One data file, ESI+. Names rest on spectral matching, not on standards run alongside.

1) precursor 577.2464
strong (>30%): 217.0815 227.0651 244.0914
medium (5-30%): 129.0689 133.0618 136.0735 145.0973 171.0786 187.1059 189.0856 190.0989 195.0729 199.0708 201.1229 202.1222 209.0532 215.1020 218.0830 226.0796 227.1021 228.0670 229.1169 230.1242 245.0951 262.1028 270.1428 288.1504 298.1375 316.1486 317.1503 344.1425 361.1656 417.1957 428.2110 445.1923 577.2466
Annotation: Ion C22H37N6O12+, likely [M+H]+ of C22H36N6O12; structure open. Likely class: Carboxylic acids and derivatives. Confidence 0.92. RT 43 s.

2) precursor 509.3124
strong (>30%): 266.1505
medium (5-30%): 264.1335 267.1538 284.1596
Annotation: The ion is C32H42N2NaO2+. Confidence 0.92. RT 327 s.

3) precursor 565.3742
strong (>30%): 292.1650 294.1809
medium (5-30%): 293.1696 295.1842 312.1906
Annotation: The ion is C36H50N2NaO2+. Confidence 0.98. RT 379 s.

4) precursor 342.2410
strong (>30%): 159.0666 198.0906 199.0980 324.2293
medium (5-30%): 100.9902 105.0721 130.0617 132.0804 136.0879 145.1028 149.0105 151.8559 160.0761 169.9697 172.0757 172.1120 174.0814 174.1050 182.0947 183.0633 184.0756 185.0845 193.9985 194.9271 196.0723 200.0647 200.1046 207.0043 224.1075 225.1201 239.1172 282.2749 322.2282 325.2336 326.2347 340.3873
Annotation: Best ion formula, uncertain: C22H32NO2+. Confidence 0.79. RT 381 s.

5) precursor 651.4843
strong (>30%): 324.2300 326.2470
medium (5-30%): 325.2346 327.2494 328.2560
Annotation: The ion is C44H63N2O2+. Likely class: Quinolines and derivatives. Confidence 0.97. RT 438 s.

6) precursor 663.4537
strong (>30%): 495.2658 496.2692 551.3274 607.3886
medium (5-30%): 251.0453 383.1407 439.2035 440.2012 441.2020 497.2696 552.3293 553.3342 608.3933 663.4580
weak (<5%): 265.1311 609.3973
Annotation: C42H63O4P, seen as [M+H]+. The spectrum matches Tris(2,4-di-tert-butylphenyl)phosphate, CC(C)(C)c1ccc(OP(=O)(Oc2ccc(C(C)(C)C)cc2C(C)(C)C)Oc2ccc(C(C)(C)C)cc2C(C)(C)C)c(C(C)(C)C)c1 (MSI level 2). Isomers are not excluded. Compound class: Organic phosphoric acids and derivatives. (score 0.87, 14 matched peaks). RT 570 s.

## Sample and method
Species named by the depositors: Homo sapiens
Acquired on: maXis
Preparation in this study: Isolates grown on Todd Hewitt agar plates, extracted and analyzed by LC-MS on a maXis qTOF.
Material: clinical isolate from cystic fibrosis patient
Medium: Todd Hewitt agar
Study: CF Strains Todd Hewitt Agar
Keywords: Cystic fibrosis, bacterial isolates
